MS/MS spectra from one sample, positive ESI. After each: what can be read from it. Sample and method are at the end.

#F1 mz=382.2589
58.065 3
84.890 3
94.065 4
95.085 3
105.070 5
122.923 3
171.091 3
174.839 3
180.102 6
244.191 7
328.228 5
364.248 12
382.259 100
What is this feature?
C21H36NO5+; most likely C21H35NO5 as [M+H]+. No structure assigned. Estimated probability 0.75. Elutes at 162 s.
Peaks: 382.259 = precursor; 364.248 = C21H34NO4+ (loss of H2O); 328.228 = C21H30NO2+ (loss of 3 H2O); 244.191 = C13H26NO3+; 180.102 = C10H14NO2+; 105.070 = C8H9+; 95.085 = C7H11+; 94.065 = C6H8N+; 58.065 = C3H8N+

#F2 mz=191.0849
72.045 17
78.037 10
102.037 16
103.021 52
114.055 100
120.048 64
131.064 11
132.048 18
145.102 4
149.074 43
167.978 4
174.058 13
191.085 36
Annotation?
C7H15N2O2S+; most likely C7H14N2O2S as [M+H]+. No structure assigned. Estimated probability 0.90. Elutes at 148 s.
Chance of each structure for C7H14N2O2S [M+H]+: 0.38 S-[2-(3-aminopropanoylamino)ethyl] ethanethioate, CC(=O)SCCNC(=O)CCN; 0.04 CC(=O)NCCC(=O)SCCN (in silico); 0.58 something else
Peaks: 191.085 = precursor; 174.058 = C7H12NO2S+ (loss of NH3); 149.074 = C5H13N2OS+ (loss of C2H2O); 132.048 = C5H10NOS+ (loss of C2H5NO); 131.064 = C5H11N2S+ (loss of C2H4O2); 120.048 = C4H10NOS+ (loss of C3H5NO); 114.055 = C5H8NO2+ (loss of C2H7NS); 103.021 = C4H7OS+ (loss of C3H8N2O); 102.037 = C4H8NS+ (loss of C3H7NO2); 78.037 = C2H8NS+; 72.045 = C3H6NO+

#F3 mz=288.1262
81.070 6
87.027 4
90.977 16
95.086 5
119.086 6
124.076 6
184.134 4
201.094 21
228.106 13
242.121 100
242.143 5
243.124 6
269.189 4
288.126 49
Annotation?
Ion formula C13H22NO4S+; adduct and structure open. Estimated probability 0.91. Elutes at 188 s.
Peaks: 288.126 = precursor; 242.121 = C12H20NO2S+ (loss of CH2O2); 228.106 = C11H18NO2S+ (loss of C2H4O2); 201.094 = C10H17O2S+ (loss of C3H5NO2); 184.134 = C10H18NO2+; 124.076 = C7H10NO+; 119.086 = C9H11+; 95.086 = C7H11+; 87.027 = C4H7S+; 81.070 = C6H9+

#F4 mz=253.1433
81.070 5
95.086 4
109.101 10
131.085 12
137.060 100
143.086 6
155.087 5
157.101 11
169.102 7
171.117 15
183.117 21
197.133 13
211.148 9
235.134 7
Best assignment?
C14H21O4+; most likely C14H20O4 as [M+H]+. No structure assigned. Estimated probability 0.93. Elutes at 244 s.
Chance of each structure for C14H20O4 [M+H]+: 0.07 7-(3-hydroxy-5-methoxyphenyl)heptanoic acid, COc1cc(O)cc(CCCCCCC(=O)O)c1; 0.06 COc1cc(CCCCCCC(=O)O)ccc1O (in silico); 0.87 something else
Peaks: 235.134 = C14H19O3+ (loss of H2O); 171.117 = C13H15+ (loss of CH6O4); 169.102 = C13H13+ (loss of CH8O4); 157.101 = C12H13+ (loss of C2H8O4); 143.086 = C11H11+; 137.060 = C8H9O2+; 131.085 = C10H11+; 109.101 = C8H13+; 95.086 = C7H11+; 81.070 = C6H9+

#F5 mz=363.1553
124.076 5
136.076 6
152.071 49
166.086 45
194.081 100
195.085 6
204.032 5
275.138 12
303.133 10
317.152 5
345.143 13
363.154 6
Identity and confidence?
Best ion formula, uncertain: C18H23N2O6+. Estimated probability 0.50. Elutes at 175 s.
Peaks: 363.154 = precursor; 345.143 = C18H21N2O5+ (loss of H2O); 303.133 = C16H19N2O4+ (loss of C2H4O2); 275.138 = C15H19N2O3+ (loss of C3H4O3); 194.081 = C10H12NO3+; 166.086 = C9H12NO2+; 152.071 = C8H10NO2+; 136.076 = C8H10NO+; 124.076 = C7H10NO+

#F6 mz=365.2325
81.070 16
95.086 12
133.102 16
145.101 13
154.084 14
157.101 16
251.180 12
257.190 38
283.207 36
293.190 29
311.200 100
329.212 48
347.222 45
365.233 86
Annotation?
Formula only (level 4): ion C21H33O5+; adduct uncertain. Elutes at 173 s.
Peaks: 365.233 = precursor; 347.222 = C21H31O4+ (loss of H2O); 329.212 = C21H29O3+ (loss of 2 H2O); 311.200 = C21H27O2+ (loss of 3 H2O); 293.190 = C21H25O+ (loss of H8O4); 283.207 = C20H27O+ (loss of CH6O4); 257.190 = C18H25O+; 251.180 = C19H23+; 157.101 = C12H13+; 145.101 = C11H13+; 133.102 = C10H13+; 95.086 = C7H11+; 81.070 = C6H9+

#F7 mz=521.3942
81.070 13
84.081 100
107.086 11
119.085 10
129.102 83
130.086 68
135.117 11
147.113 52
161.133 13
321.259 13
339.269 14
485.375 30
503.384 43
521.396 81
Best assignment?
C30H53N2O5+; most likely C30H52N2O5 as [M+H]+. No structure assigned. Estimated probability 0.97. Elutes at 240 s.
Peaks: 521.396 = precursor; 503.384 = C30H51N2O4+ (loss of H2O); 485.375 = C30H49N2O3+ (loss of 2 H2O); 161.133 = C12H17+; 147.113 = C6H15N2O2+; 135.117 = C10H15+; 130.086 = C6H12NO2+; 129.102 = C6H13N2O+; 119.085 = C9H11+; 107.086 = C8H11+; 84.081 = C5H10N+; 81.070 = C6H9+

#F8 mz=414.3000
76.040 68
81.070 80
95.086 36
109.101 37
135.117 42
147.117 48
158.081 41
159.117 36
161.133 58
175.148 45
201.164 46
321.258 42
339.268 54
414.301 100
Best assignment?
Neutral formula C26H43NO5 ([M+H-2H2O]+); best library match Glycoursodeoxycholic acid, SMILES CC(CCC(=O)NCC(=O)O)C1CCC2C3C(O)CC4CC(O)CCC4(C)C3CCC12C. The spectrum does not separate it from glycodeoxycholic acid (CC(CCC(=O)NCC(=O)O)C1CCC2C3CCC4CC(O)CCC4(C)C3CC(O)C12C). Elutes at 273 s.
Peaks: 414.301 = precursor; 339.268 = C24H35O+ (loss of C2H5NO2); 321.258 = C24H33+ (loss of C2H7NO3); 201.164 = C15H21+; 175.148 = C13H19+; 161.133 = C12H17+; 159.117 = C12H15+; 158.081 = C7H12NO3+; 147.117 = C11H15+; 135.117 = C10H15+; 109.101 = C8H13+; 95.086 = C7H11+; 81.070 = C6H9+; 76.040 = C2H6NO2+

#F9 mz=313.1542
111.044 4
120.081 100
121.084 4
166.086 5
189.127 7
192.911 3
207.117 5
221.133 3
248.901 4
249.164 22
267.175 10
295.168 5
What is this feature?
[M+H]+ of C18H20N2O3. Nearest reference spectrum Phe-Phe, NC(Cc1ccccc1)C(=O)NC(Cc1ccccc1)C(=O)O; the fit is partial, so an isomer is as likely. Elutes at 175 s.
Peaks: 166.086 = C9H12NO2+; 120.081 = C8H10N+

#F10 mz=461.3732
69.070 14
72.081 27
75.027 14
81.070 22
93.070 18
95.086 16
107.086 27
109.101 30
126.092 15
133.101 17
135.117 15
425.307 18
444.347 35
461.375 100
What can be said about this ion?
Ion formula C28H49N2O3+; adduct and structure open. Estimated probability 1.00. Elutes at 245 s.
Peaks: 461.375 = precursor; 444.347 = C28H46NO3+ (loss of NH3); 135.117 = C10H15+; 133.101 = C10H13+; 126.092 = C7H12NO+; 109.101 = C8H13+; 107.086 = C8H11+; 95.086 = C7H11+; 93.070 = C7H9+; 81.070 = C6H9+; 72.081 = C4H10N+; 69.070 = C5H9+

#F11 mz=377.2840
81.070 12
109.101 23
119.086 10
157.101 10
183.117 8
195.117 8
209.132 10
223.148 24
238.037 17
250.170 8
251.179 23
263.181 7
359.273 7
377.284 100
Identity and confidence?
Ion formula C27H37O+; adduct and structure open. Estimated probability 0.92. Elutes at 205 s.
Peaks: 377.284 = precursor; 359.273 = C27H35+ (loss of H2O); 251.179 = C19H23+; 223.148 = C17H19+; 209.132 = C16H17+; 195.117 = C15H15+; 183.117 = C14H15+; 157.101 = C12H13+; 119.086 = C9H11+; 109.101 = C8H13+; 81.070 = C6H9+

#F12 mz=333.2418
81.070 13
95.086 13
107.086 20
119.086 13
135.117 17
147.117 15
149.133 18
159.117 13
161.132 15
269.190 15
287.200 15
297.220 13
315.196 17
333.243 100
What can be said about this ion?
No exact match. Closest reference: FA 20:5 ethyl ester ([M+H]+ 331.2632), shifted by +1.9793 (+O -CH2). Ion C21H33O3+, neutral C21H32O3. Treat the relationship as a lead only. Elutes at 254 s.
Peaks: 333.243 = precursor; 287.200 = C19H27O2+ (loss of C2H6O); 269.190 = C19H25O+ (loss of C2H8O2); 161.132 = C12H17+; 159.117 = C12H15+; 149.133 = C11H17+; 147.117 = C11H15+; 135.117 = C10H15+; 119.086 = C9H11+; 107.086 = C8H11+; 95.086 = C7H11+; 81.070 = C6H9+

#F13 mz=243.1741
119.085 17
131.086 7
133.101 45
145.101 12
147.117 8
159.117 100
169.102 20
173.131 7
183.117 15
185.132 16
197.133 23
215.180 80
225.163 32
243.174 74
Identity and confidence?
Ion formula C17H23O+; adduct and structure open. Estimated probability 1.00. Elutes at 228 s.
Peaks: 243.174 = precursor; 225.163 = C17H21+ (loss of H2O); 215.180 = C16H23+ (loss of CO); 197.133 = C15H17+ (loss of C2H6O); 185.132 = C14H17+ (loss of C3H6O); 183.117 = C14H15+ (loss of C3H8O); 169.102 = C13H13+ (loss of C4H10O); 159.117 = C12H15+ (loss of C5H8O); 147.117 = C11H15+ (loss of C6H8O); 145.101 = C11H13+ (loss of C6H10O); 133.101 = C10H13+; 131.086 = C10H11+; 119.085 = C9H11+

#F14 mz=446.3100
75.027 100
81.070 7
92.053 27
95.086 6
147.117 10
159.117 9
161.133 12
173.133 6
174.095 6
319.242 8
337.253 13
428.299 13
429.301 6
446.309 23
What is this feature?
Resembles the [M+H-2H2O]+ spectrum of Met-bMCA (CSCCC(NC(=O)CCC(C)C1CCC2C3C(O)C(O)C4CC(O)CCC4(C)C3CCC12C)C(=O)O, m/z 504.3142); the precursor differs by -C2H2O2. That gives C27H44NO2S+. The scaffold is a hypothesis. Elutes at 280 s.
Peaks: 446.309 = precursor; 428.299 = C27H42NOS+ (loss of H2O); 337.253 = C24H33O+; 319.242 = C24H31+; 174.095 = C8H16NOS+; 173.133 = C13H17+; 161.133 = C12H17+; 159.117 = C12H15+; 147.117 = C11H15+; 95.086 = C7H11+; 92.053 = C3H10NS+; 81.070 = C6H9+; 75.027 = C3H7S+

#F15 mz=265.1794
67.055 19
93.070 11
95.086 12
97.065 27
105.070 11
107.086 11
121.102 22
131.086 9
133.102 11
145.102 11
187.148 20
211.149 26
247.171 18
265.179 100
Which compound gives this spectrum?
Ion formula C16H25O3+; adduct and structure open. Estimated probability 1.00. Elutes at 273 s.
Peaks: 265.179 = precursor; 211.149 = C16H19+ (loss of 3 H2O); 187.148 = C14H19+ (loss of C2H6O3); 145.102 = C11H13+; 133.102 = C10H13+; 131.086 = C10H11+; 121.102 = C9H13+; 107.086 = C8H11+; 105.070 = C8H9+; 97.065 = C6H9O+; 95.086 = C7H11+; 93.070 = C7H9+; 67.055 = C5H7+

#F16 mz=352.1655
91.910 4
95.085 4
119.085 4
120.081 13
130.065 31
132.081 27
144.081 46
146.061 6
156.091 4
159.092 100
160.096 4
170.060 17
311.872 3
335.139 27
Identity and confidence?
C20H21N3O3, seen as [M+H]+. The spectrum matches Trp-Phe, NC(Cc1c[nH]c2ccccc12)C(=O)NC(Cc1ccccc1)C(=O)O (MSI level 2). Elutes at 192 s.
Peaks: 335.139 = C20H19N2O3+ (loss of NH3); 170.060 = C11H8NO+; 159.092 = C10H11N2+ tryptophan immonium; 146.061 = C9H8NO+; 144.081 = C10H10N+; 132.081 = C9H10N+ (*Cc1c[nH]c2ccccc12); 130.065 = C9H8N+ indolylmethyl (quinolinium); 120.081 = C8H10N+ phenylalanine immonium

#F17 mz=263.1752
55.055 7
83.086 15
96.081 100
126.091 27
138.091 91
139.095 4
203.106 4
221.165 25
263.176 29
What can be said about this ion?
Best ion formula, uncertain: C15H23N2O2+. Estimated probability 0.58. Elutes at 210 s.
Peaks: 263.176 = precursor; 221.165 = C13H21N2O+ (loss of C2H2O); 138.091 = C8H12NO+; 126.091 = C7H12NO+; 96.081 = C6H10N+; 83.086 = C6H11+; 55.055 = C4H7+

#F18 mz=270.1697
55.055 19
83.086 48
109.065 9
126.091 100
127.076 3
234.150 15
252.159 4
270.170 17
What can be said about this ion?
C14H24NO4+; most likely C14H23NO4 as [M+H]+. No structure assigned. Estimated probability 0.76. Elutes at 185 s.
Peaks: 270.170 = precursor; 252.159 = C14H22NO3+ (loss of H2O); 126.091 = C7H12NO+; 109.065 = C7H9O+; 83.086 = C6H11+; 55.055 = C4H7+

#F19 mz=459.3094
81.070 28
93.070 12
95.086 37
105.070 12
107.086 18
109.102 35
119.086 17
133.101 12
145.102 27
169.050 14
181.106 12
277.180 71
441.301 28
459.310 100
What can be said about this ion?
Best ion formula, uncertain: C28H43O5+. Estimated probability 0.90. Elutes at 261 s.
Peaks: 459.310 = precursor; 441.301 = C28H41O4+ (loss of H2O); 277.180 = C17H25O3+; 169.050 = C8H9O4+; 145.102 = C11H13+; 133.101 = C10H13+; 119.086 = C9H11+; 109.102 = C8H13+; 107.086 = C8H11+; 105.070 = C8H9+; 95.086 = C7H11+; 93.070 = C7H9+; 81.070 = C6H9+

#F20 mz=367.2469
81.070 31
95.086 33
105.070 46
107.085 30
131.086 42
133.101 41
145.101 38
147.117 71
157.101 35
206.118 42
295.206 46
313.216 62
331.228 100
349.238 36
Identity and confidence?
C21H35O5+; most likely C21H34O5 as [M+H]+. No structure assigned. Estimated probability 0.95. Elutes at 214 s.
Chance of each structure for C21H34O5 [M+H]+: 0.19 Cortolone, CC12CCC(O)CC1CCC1C2C(=O)CC2(C)C1CCC2(O)C(O)CO; 0.03 CC12CC(=O)C3C(CCC4C(O)C(O)CCC43C)C1CCC2C(O)CO (in silico); 0.78 something else
Peaks: 349.238 = C21H33O4+ (loss of H2O); 331.228 = C21H31O3+ (loss of 2 H2O); 313.216 = C21H29O2+ (loss of 3 H2O); 295.206 = C21H27O+ (loss of H8O4); 157.101 = C12H13+; 147.117 = C11H15+; 145.101 = C11H13+; 133.101 = C10H13+; 131.086 = C10H11+; 107.085 = C8H11+; 105.070 = C8H9+; 95.086 = C7H11+; 81.070 = C6H9+

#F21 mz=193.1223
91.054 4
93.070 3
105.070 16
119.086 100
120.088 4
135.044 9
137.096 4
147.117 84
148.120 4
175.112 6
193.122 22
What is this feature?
Level 3: related to the [M+H-H2O]+ ion of Methyl jasmonate, CCC=CCC1C(=O)CCC1CC(=O)OC, with -CH2 (-14.0157 Da). That gives C12H17O2+. The scaffold is a hypothesis. Elutes at 275 s.
Peaks: 193.122 = precursor; 175.112 = C12H15O+ (loss of H2O); 147.117 = C11H15+ (loss of CH2O2); 119.086 = C9H11+ (loss of C3H6O2); 105.070 = C8H9+ (loss of C4H8O2); 93.070 = C7H9+; 91.054 = C7H7+

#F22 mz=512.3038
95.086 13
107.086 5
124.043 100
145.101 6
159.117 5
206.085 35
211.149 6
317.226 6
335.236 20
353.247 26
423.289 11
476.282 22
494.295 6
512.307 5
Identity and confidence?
Best ion formula, uncertain: C27H46NO6S+. Estimated probability 0.61. Elutes at 252 s.
Peaks: 512.307 = precursor; 494.295 = C27H44NO5S+ (loss of H2O); 476.282 = C27H42NO4S+ (loss of 2 H2O); 353.247 = C24H33O2+; 335.236 = C24H31O+; 317.226 = C24H29+; 211.149 = C16H19+; 206.085 = C8H16NO3S+; 159.117 = C12H15+; 145.101 = C11H13+; 124.043 = C3H10NO2S+; 107.086 = C8H11+; 95.086 = C7H11+

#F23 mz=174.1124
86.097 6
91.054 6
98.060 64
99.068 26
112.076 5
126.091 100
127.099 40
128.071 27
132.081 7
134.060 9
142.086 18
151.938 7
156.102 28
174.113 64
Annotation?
C8H16NO3+; most likely C8H15NO3 as [M+H]+. No structure assigned. Estimated probability 0.72. Elutes at 153 s.
Peaks: 174.113 = precursor; 156.102 = C8H14NO2+ (loss of H2O); 142.086 = C7H12NO2+ (loss of CH4O); 128.071 = C6H10NO2+ (loss of C2H6O); 126.091 = C7H12NO+ (loss of CH4O2); 112.076 = C6H10NO+ (loss of C2H6O2); 98.060 = C5H8NO+ (loss of C3H8O2); 91.054 = C7H7+ (loss of CH9NO3); 86.097 = C5H12N+ (loss of C3H4O3)

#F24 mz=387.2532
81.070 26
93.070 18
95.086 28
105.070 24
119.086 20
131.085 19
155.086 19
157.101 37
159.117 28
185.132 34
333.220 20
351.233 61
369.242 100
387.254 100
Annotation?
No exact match. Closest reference: Gitoxigenin, CC12CCC(O)CC1CCC1C2CCC2(C)C(C3=CC(=O)OC3)C(O)CC12O ([M+H-H2O]+ 373.2373), shifted by +14.0157 (+CH2). Ion formula C24H35O4+. The link is tentative. Elutes at 216 s.
Peaks: 387.254 = precursor; 369.242 = C24H33O3+ (loss of H2O); 351.233 = C24H31O2+ (loss of 2 H2O); 333.220 = C24H29O+ (loss of 3 H2O); 185.132 = C14H17+; 159.117 = C12H15+; 157.101 = C12H13+; 155.086 = C12H11+; 131.085 = C10H11+; 119.086 = C9H11+; 105.070 = C8H9+; 95.086 = C7H11+; 93.070 = C7H9+; 81.070 = C6H9+

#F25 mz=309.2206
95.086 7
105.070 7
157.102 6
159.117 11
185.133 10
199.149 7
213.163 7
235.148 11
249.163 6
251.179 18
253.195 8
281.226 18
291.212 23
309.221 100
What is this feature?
Ion formula C22H29O+; adduct and structure open. Estimated probability 0.97. Elutes at 241 s.
Peaks: 309.221 = precursor; 291.212 = C22H27+ (loss of H2O); 281.226 = C21H29+ (loss of CO); 253.195 = C19H25+ (loss of C3H4O); 251.179 = C19H23+ (loss of C3H6O); 249.163 = C19H21+ (loss of C3H8O); 235.148 = C18H19+ (loss of C4H10O); 213.163 = C16H21+ (loss of C6H8O); 199.149 = C15H19+; 185.133 = C14H17+; 159.117 = C12H15+; 157.102 = C12H13+; 105.070 = C8H9+; 95.086 = C7H11+

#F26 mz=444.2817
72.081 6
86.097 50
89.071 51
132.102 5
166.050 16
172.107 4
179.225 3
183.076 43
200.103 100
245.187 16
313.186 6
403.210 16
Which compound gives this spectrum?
C20H38N5O6+; most likely C20H37N5O6 as [M+H]+. No structure assigned. Estimated probability 0.99. Elutes at 159 s.
Chance of each structure for C20H37N5O6 [M+H]+: 0.07 CC(C)CC(NC(=O)C(CC(C)C)NC(=O)C(CCC(N)=O)NC(=O)C(C)N)C(=O)O (in silico); 0.03 CCC(C)C(NC(=O)C(CC(C)C)NC(=O)C(CCC(N)=O)NC(=O)C(C)N)C(=O)O (in silico); 0.90 something else
Peaks: 313.186 = C14H25N4O4+; 245.187 = C12H25N2O3+; 200.103 = C8H14N3O3+; 183.076 = C8H11N2O3+; 166.050 = C8H8NO3+; 132.102 = C6H14NO2+; 89.071 = C3H9N2O+; 86.097 = C5H12N+; 72.081 = C4H10N+

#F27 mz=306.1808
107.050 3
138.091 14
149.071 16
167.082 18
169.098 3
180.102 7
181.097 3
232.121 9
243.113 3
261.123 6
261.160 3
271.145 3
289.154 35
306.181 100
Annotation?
Best ion formula, uncertain: C16H24N3O3+. Estimated probability 0.86. Elutes at 172 s.
Peaks: 306.181 = precursor; 289.154 = C16H21N2O3+ (loss of NH3); 271.145 = C16H19N2O2+ (loss of H2O + NH3); 261.160 = C15H21N2O2+ (loss of CH3NO); 261.123 = C14H17N2O3+ (loss of C2H7N); 243.113 = C14H15N2O2+ (loss of C2H9NO); 232.121 = C13H16N2O2+•; 181.097 = C9H13N2O2+; 180.102 = C10H14NO2+; 169.098 = C8H13N2O2+; 167.082 = C8H11N2O2+; 149.071 = C8H9N2O+; 138.091 = C8H12NO+; 107.050 = C7H7O+

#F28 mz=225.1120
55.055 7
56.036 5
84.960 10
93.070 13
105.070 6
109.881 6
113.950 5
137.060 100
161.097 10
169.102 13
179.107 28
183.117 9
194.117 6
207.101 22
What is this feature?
C12H17O4+; most likely C12H16O4 as [M+H]+. No structure assigned. Estimated probability 0.95. Elutes at 202 s.
Peaks: 207.101 = C12H15O3+ (loss of H2O); 179.107 = C11H15O2+ (loss of CH2O2); 161.097 = C11H13O+ (loss of CH2O2 + H2O); 137.060 = C8H9O2+ (loss of C4H8O2); 105.070 = C8H9+; 93.070 = C7H9+; 55.055 = C4H7+

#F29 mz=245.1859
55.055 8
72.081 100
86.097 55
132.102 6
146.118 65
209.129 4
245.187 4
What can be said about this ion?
C12H25N2O3+; most likely C12H24N2O3 as [M+H]+. No structure assigned. Estimated probability 1.00. Elutes at 161 s.
Peaks: 245.187 = precursor; 146.118 = C7H16NO2+ (loss of C5H9NO); 132.102 = C6H14NO2+; 86.097 = C5H12N+; 72.081 = C4H10N+; 55.055 = C4H7+

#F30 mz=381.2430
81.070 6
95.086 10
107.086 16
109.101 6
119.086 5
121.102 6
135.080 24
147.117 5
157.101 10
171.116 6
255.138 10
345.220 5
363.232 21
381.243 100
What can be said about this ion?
Best ion formula, uncertain: C25H33O3+. Estimated probability 0.88. Elutes at 252 s.
Peaks: 381.243 = precursor; 363.232 = C25H31O2+ (loss of H2O); 345.220 = C25H29O+ (loss of 2 H2O); 255.138 = C17H19O2+; 171.116 = C13H15+; 157.101 = C12H13+; 147.117 = C11H15+; 135.080 = C9H11O+; 121.102 = C9H13+; 119.086 = C9H11+; 109.101 = C8H13+; 107.086 = C8H11+; 95.086 = C7H11+; 81.070 = C6H9+

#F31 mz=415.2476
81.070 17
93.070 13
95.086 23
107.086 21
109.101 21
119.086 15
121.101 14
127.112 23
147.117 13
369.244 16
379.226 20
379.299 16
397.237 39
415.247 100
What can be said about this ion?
Ion formula C25H35O5+; adduct and structure open. Estimated probability 0.98. Elutes at 235 s.
Peaks: 415.247 = precursor; 397.237 = C25H33O4+ (loss of H2O); 379.226 = C25H31O3+ (loss of 2 H2O); 369.244 = C24H33O3+ (loss of CH2O2); 147.117 = C11H15+; 127.112 = C8H15O+; 121.101 = C9H13+; 119.086 = C9H11+; 109.101 = C8H13+; 107.086 = C8H11+; 95.086 = C7H11+; 93.070 = C7H9+; 81.070 = C6H9+

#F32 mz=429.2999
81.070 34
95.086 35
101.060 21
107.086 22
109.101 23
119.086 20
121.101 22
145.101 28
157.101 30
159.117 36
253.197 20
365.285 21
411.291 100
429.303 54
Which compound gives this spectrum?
Level 3: related to the [M+H-H2O]+ ion of Gitoxigenin, CC12CCC(O)CC1CCC1C2CCC2(C)C(C3=CC(=O)OC3)C(O)CC12O, with +C4H8 (+56.0626 Da). That gives C27H41O4+. The formula is firmer than the structure. Elutes at 239 s.
Peaks: 429.303 = precursor; 411.291 = C27H39O3+ (loss of H2O); 365.285 = C26H37O+ (loss of CH2O2 + H2O); 159.117 = C12H15+; 157.101 = C12H13+; 145.101 = C11H13+; 121.101 = C9H13+; 119.086 = C9H11+; 109.101 = C8H13+; 107.086 = C8H11+; 95.086 = C7H11+; 81.070 = C6H9+

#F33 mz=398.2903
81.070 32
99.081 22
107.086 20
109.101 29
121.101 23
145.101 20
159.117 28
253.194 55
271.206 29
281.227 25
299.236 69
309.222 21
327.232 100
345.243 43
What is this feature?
C22H40NO5+; most likely C22H36O5 as [M+NH4]+. No structure assigned. Class: Steroids and steroid derivatives. Estimated probability 0.98. Elutes at 238 s.
Chance of each structure for C22H36O5 [M+NH4]+: 0.11 Dinorhyocholic acid, CC(C(=O)O)C1CCC2C3C(O)C(O)C4CC(O)CCC4(C)C3CCC12C; 0.07 Dinoravicholic acid, CC(C(=O)O)C1C(O)CC2C3C(O)CC4CC(O)CCC4(C)C3CCC21C; 0.04 CC(C(=O)O)C1CCC2C3CCC4CC(O)(O)CCC4(C)C3CC(O)C12C; 0.78 something else
Peaks: 345.243 = C22H33O3+ (loss of 2 H2O + NH3); 327.232 = C22H31O2+ (loss of H9NO3); 309.222 = C22H29O+ (loss of H11NO4); 299.236 = C21H31O+ (loss of CH9NO4); 281.227 = C21H29+; 271.206 = C19H27O+; 253.194 = C19H25+; 159.117 = C12H15+; 145.101 = C11H13+; 121.101 = C9H13+; 109.101 = C8H13+; 107.086 = C8H11+; 99.081 = C6H11O+; 81.070 = C6H9+

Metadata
Source: Rattus norvegicus
Instrument: Q Exactive
Preparation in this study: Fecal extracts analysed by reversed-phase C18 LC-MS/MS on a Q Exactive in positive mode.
Treatment: prebiotic diet
Material: feces
Setting: chronic disruption of rhythms
Title: ONR Primary - Rat - fecal
Accession: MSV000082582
